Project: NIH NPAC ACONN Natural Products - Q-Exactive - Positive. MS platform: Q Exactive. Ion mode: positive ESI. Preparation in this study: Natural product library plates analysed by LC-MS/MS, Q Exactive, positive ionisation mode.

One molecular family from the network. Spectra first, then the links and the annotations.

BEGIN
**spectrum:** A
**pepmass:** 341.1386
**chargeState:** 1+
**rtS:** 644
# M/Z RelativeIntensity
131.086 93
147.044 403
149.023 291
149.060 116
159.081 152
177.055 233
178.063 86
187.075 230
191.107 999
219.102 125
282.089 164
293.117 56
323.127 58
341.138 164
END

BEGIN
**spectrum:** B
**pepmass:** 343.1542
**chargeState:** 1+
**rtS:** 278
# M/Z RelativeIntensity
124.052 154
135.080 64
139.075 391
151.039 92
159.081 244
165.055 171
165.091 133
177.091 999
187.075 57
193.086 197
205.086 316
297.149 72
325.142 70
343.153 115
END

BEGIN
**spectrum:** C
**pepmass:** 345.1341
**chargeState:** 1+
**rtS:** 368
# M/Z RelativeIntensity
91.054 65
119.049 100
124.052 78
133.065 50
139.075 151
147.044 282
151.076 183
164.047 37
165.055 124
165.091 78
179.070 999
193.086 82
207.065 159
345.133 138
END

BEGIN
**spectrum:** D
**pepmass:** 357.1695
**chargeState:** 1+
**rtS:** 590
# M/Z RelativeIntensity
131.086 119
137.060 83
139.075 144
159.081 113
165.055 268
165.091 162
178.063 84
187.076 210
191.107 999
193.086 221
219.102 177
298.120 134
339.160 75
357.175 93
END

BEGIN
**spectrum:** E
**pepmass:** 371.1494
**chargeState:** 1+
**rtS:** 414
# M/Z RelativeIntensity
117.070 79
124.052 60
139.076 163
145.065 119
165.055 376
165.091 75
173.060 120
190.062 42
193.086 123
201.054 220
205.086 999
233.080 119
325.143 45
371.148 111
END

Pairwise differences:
E = D +O -H2 (13.980)
D = A +CH4 (16.031)
D = B +CH2 (14.015)
E = C +C2H2 (26.015)

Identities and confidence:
D: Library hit: Carinatone; C21H24O5; [M+H]+; c1c(CC=C)cc(OC)c(O)c1C(C)C(=O)c1ccc(OC)c(OC)c1.
E: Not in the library, but it fragments like Carinatone (C=CCc1cc(OC)c(O)c(C(C)C(=O)c2ccc(OC)c(OC)c2)c1) offset by +13.9793 = +O -H2. That gives C21H22O6 ([M+H]+). The link is tentative.
A: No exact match. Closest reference: Carinatone, C=CCc1cc(OC)c(O)c(C(C)C(=O)c2ccc(OC)c(OC)c2)c1 ([M+H]+ 357.1697), shifted by -16.0313 (-CH4). Likely C20H20O5, observed as [M+H]+. The link is tentative.
B: Fragment formulas: 205.086 C12H13O3+, 177.091 C11H13O2+, 159.081 C11H11O+, 139.075 C8H11O2+. Ion C20H23O5+, likely [M+H]+ of C20H22O5; structure open. Likely class: Stilbenes. Estimated probability 0.82.
C: Propagated from E (-C2H2): C19H20O6 as [M+H]+.
